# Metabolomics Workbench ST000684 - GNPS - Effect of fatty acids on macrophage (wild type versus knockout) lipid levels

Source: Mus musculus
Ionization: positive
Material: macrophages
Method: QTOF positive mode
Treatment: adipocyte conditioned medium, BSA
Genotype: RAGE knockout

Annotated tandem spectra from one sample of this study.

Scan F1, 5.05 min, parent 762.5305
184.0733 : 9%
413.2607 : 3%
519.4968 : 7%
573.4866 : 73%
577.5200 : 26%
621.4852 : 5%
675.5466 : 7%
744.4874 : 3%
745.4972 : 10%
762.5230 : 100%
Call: Likely formula C40H73O10P ([M+NH4]+, ion C40H77NO10P+). Likely class: Glycerophospholipids.
Peak assignments: 762.5230 precursor; 745.4972 C40H74O10P+; 621.4852 C34H70O7P+; 577.5200 C37H69O4+; 573.4866 C37H65O4+; 184.0733 C5H15NO4P+

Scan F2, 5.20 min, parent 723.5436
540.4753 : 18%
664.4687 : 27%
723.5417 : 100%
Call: Likely formula C39H77N2O6P ([M+Na]+, ion C39H77N2NaO6P+). Likely class: Sphingolipids.
Peak assignments: 723.5417 precursor; 664.4687 C36H68NNaO6P+

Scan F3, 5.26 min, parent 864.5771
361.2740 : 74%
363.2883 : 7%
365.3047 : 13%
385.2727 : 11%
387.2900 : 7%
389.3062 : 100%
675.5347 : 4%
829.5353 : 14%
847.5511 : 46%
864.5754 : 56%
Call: Best ion formula, uncertain: C48H83NO10P+.
Peak assignments: 864.5754 precursor; 847.5511 C48H80O10P+; 829.5353 C48H78O9P+; 389.3062 C25H41O3+; 387.2900 C25H39O3+; 365.3047 C23H41O3+; 363.2883 C23H39O3+; 361.2740 C23H37O3+

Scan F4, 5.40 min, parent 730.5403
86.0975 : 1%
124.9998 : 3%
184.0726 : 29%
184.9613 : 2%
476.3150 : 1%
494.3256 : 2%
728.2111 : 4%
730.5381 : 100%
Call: [M+H]+ of PC 32:2, C40H76NO8P (rule-based lipid annotation).
Peak assignments: 730.5381 precursor; 494.3256 C24H49NO7P+; 476.3150 C24H47NO6P+; 184.0726 C5H15NO4P+; 124.9998 C2H6O4P+

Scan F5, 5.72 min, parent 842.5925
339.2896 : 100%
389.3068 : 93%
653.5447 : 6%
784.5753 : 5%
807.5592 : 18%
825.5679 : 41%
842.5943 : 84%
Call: Composition C46H85NO10P+; not identified further. Likely class: Glycerophospholipids.
Peak assignments: 842.5943 precursor; 825.5679 C46H82O10P+; 339.2896 C21H39O3+

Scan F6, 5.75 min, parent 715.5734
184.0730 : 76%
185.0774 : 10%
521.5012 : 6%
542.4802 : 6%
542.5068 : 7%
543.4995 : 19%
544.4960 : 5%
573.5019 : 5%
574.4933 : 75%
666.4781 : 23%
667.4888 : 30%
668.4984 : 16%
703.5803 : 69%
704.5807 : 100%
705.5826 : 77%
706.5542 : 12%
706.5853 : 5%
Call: [M+H]+ of SM 35:2;O2, C40H79N2O6P (rule-based lipid annotation). Sum composition; the individual chains are not resolved.
Peak assignments: 574.4933 C33H69NO4P+; 573.5019 C34H70O4P+; 521.5012 C33H65N2O2+; 184.0730 C5H15NO4P+

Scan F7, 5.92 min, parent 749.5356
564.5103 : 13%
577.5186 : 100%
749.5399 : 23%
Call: Likely formula C40H77O10P ([M+H]+, ion C40H78O10P+). Likely class: Glycerophospholipids.
Peak assignments: 749.5399 precursor; 577.5186 C37H69O4+

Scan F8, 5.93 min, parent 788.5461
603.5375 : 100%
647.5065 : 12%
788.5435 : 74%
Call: Lipid: PS 36:2 (C42H78NO10P, [M+H]+).
Peak assignments: 788.5435 precursor; 603.5375 C39H71O4+

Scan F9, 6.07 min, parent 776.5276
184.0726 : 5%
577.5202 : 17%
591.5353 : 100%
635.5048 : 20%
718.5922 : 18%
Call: Composition C44H75NO8P+; not identified further. Likely class: Glycerophospholipids.
Peak assignments: 635.5048 C42H67O4+; 591.5353 C38H71O4+; 577.5202 C37H69O4+; 184.0726 C5H15NO4P+

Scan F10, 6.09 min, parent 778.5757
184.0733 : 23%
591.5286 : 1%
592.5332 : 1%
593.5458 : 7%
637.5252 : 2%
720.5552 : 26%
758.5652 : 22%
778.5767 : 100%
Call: The ion is best explained as C45H81NO7P+.
Peak assignments: 778.5767 precursor; 184.0733 C5H15NO4P+

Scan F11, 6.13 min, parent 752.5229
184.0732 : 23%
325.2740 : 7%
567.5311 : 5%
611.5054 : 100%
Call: Composition C42H75NO8P+; not identified further. Likely class: Glycerophospholipids.
Peak assignments: 611.5054 C40H67O4+; 325.2740 C20H37O3+; 184.0732 C5H15NO4P+

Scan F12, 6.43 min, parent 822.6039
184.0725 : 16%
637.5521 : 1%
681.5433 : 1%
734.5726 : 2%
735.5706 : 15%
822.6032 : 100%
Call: Composition C47H85NO8P+; not identified further. Likely class: Glycerophospholipids.
Peak assignments: 822.6032 precursor; 735.5706 C44H80O6P+; 184.0725 C5H15NO4P+

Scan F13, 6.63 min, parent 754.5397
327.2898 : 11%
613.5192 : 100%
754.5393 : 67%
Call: Composition C42H77NO8P+; not identified further. Likely class: Glycerophospholipids.
Peak assignments: 754.5393 precursor; 613.5192 C40H69O4+; 327.2898 C20H39O3+

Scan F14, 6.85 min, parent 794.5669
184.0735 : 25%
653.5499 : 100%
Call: Composition C45H81NO8P+; not identified further. Likely class: Glycerophospholipids.
Peak assignments: 653.5499 C43H73O4+; 184.0735 C5H15NO4P+

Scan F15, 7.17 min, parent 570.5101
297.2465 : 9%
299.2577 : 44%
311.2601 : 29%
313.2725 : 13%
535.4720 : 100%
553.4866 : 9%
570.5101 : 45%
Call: Composition C34H68NO5+; not identified further. Likely class: Glycerolipids.
Peak assignments: 570.5101 precursor; 535.4720 C34H63O4+; 313.2725 C19H37O3+; 311.2601 C22H33N+•; 299.2577 C18H35O3+

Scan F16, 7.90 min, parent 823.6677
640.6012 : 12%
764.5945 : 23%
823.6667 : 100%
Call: [M+Na]+ of SM 41:1;O2, C46H93N2O6P.
Peak assignments: 823.6667 precursor; 764.5945 C43H84NNaO6P+

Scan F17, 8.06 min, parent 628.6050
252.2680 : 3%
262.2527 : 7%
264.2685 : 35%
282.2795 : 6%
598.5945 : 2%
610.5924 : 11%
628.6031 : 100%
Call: Composition C42H78NO2+; not identified further. Likely class: Sphingolipids.
Peak assignments: 610.5924 C42H76NO+; 598.5945 C41H76NO+; 282.2795 C18H36NO+; 264.2685 C18H34N+; 262.2527 C18H32N+; 252.2680 C17H34N+

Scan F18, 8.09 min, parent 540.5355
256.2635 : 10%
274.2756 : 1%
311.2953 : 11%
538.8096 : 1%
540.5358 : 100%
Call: Composition C34H70NO3+; not identified further. Likely class: Fatty Acyls.
Peak assignments: 540.5358 precursor; 311.2953 C20H39O2+; 256.2635 C16H34NO+
